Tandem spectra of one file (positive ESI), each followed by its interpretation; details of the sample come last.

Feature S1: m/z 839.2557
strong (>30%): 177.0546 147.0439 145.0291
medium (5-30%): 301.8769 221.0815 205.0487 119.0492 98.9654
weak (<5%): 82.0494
No annotation. Retention time: 5.2 min.

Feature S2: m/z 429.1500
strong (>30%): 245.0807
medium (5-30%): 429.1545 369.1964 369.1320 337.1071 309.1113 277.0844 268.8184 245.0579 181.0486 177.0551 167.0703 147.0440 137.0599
Not annotated. Retention time: 4.9 min.

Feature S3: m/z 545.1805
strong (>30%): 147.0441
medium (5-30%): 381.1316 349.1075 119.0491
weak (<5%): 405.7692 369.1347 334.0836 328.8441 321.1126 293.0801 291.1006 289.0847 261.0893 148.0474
The ion is C31H29O9+. Retention time: 5.2 min.
Annotated peaks: 119.0491: C8H7O+; 147.0441: C9H7O2+; 349.1075: C21H17O5+; 369.1347: C21H21O6+; 381.1316: C22H21O6+

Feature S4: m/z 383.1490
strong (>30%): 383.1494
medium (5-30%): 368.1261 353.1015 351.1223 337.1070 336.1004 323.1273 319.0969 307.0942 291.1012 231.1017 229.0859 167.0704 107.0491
The ion is C22H23O6+. Retention time: 5.1 min.
Annotated peaks: 107.0491: C7H7O+; 167.0704: C9H11O3+; 229.0859: C14H13O3+; 231.1017: C14H15O3+; 291.1012: C19H15O3+ (loss of C3H8O3); 319.0969: C20H15O4+ (loss of C2H8O2); 323.1273: C20H19O4+ (loss of C2H4O2); 336.1004: C20H16O5+•; 337.1070: C20H17O5+ (loss of C2H6O); 351.1223: C21H19O5+ (loss of CH4O); 353.1015: C20H17O6+ (loss of C2H6); 368.1261: C21H20O6+•; 383.1494: C22H23O6+ precursor

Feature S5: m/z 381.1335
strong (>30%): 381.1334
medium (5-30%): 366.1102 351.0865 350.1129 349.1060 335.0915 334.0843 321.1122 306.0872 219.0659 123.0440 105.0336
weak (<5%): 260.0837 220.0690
The ion is C22H21O6+. Retention time: 5.1 min.
Annotated peaks: 105.0336: C7H5O+; 123.0440: C7H7O2+; 219.0659: C12H11O4+; 260.0837: C18H12O2+•; 306.0872: C19H14O4+•; 321.1122: C20H17O4+ (loss of C2H4O2); 334.0843: C20H14O5+•; 335.0915: C20H15O5+ (loss of C2H6O); 349.1060: C21H17O5+ (loss of CH4O); 351.0865: C20H15O6+ (loss of C2H6); 366.1102: C21H18O6+•; 381.1334: C22H21O6+ precursor

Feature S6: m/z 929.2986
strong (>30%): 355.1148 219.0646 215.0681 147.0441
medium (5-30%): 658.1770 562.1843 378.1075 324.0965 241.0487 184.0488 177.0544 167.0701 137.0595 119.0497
No annotation. Retention time: 5.2 min.

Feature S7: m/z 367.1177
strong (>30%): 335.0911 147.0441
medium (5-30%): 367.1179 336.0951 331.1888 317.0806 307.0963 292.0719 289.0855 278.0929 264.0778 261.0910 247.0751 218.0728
The ion is C21H19O6+. Retention time: 5.2 min.
Annotated peaks: 147.0441: C9H7O2+; 247.0751: C17H11O2+; 261.0910: C18H13O2+; 289.0855: C19H13O3+ (loss of C2H6O3); 307.0963: C19H15O4+ (loss of C2H4O2); 317.0806: C20H13O4+ (loss of CH6O2); 335.0911: C20H15O5+ (loss of CH4O); 367.1179: C21H19O6+ precursor

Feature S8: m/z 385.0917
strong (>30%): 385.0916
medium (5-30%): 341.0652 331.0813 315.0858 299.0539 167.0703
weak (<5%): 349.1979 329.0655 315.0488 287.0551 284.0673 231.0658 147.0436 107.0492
Tentative composition C20H17O8+. Retention time: 5.0 min.
Annotated peaks: 107.0492: C7H7O+; 147.0436: C9H7O2+; 167.0703: C9H11O3+; 231.0658: C13H11O4+; 284.0673: C16H12O5+•; 287.0551: C15H11O6+ (loss of C5H6O2); 299.0539: C16H11O6+ (loss of C4H6O2); 315.0488: C16H11O7+ (loss of C4H6O); 315.0858: C17H15O6+ (loss of C3H2O2); 329.0655: C17H13O7+ (loss of C3H4O); 331.0813: C17H15O7+ (loss of C3H2O); 341.0652: C18H13O7+ (loss of C2H4O); 385.0916: C20H17O8+ precursor
Possible structures for C20H16O8 [M+H]+ (probability): COc1cc(O)c2c(=O)c3c(OC)cc4c(c3oc2c1OC)C1C=COC1O4, p=0.11; not listed, p=0.89

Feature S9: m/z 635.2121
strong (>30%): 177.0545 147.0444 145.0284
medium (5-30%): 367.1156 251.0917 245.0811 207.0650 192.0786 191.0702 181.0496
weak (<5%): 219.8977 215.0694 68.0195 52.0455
Unassigned. Retention time: 5.0 min.

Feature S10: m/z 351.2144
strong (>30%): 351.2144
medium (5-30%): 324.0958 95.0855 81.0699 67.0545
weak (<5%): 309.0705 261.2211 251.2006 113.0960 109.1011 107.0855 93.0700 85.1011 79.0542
The ion is C18H32NaO5+. This ion alone may not settle the call. Retention time: 5.2 min.
Annotated peaks: 67.0545: C5H7+; 79.0542: C6H7+; 81.0699: C6H9+; 85.1011: C6H13+; 93.0700: C7H9+; 95.0855: C7H11+; 107.0855: C8H11+; 109.1011: C8H13+; 113.0960: C7H13O+; 251.2006: C16H27O2+; 351.2144: C18H32NaO5+ precursor

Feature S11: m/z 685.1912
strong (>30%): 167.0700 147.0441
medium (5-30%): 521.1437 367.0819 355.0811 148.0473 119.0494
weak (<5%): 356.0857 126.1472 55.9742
The ion is C37H33O13+. Retention time: 5.0 min.
Annotated peaks: 119.0494: C8H7O+; 147.0441: C9H7O2+; 167.0700: C9H11O3+; 355.0811: C19H15O7+; 367.0819: C20H15O7+; 521.1437: C28H25O10+

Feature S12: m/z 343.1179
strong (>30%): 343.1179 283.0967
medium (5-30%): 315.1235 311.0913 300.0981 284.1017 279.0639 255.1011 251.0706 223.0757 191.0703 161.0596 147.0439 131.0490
The ion is C19H19O6+. Retention time: 5.0 min.
Annotated peaks: 131.0490: C9H7O+; 147.0439: C9H7O2+; 161.0596: C10H9O2+; 191.0703: C11H11O3+; 223.0757: C15H11O2+; 251.0706: C16H11O3+ (loss of C3H8O3); 255.1011: C16H15O3+ (loss of C3H4O3); 279.0639: C17H11O4+ (loss of C2H8O2); 283.0967: C17H15O4+ (loss of C2H4O2); 300.0981: C17H16O5+•; 311.0913: C18H15O5+ (loss of CH4O); 315.1235: C18H19O5+ (loss of CO); 343.1179: C19H19O6+ precursor
Possible structures (probability): COc1cc(C2Oc3c(OC)cc(C=O)cc3C2CO)cc(OC)c1O as [M+H-H2O]+, p=0.12; COc1cc(-c2oc3c(OC)cc(C=O)cc3c2C)cc(OC)c1O as [M+H]+ (in silico), p=0.05; not listed, p=0.83

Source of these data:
Source given for the study: C57BL/6N
Mass spectrometer: Q Exactive
Run details: time: pre sleep deprivation; material: rodent bedding; method: C18 reverse phase, positive mode, Q Exactive; extract: methanol-water (1:1); latitude and longitude as deposited: 42.06 N, 87.67 W
Project: ONR Primary - Stool
MassIVE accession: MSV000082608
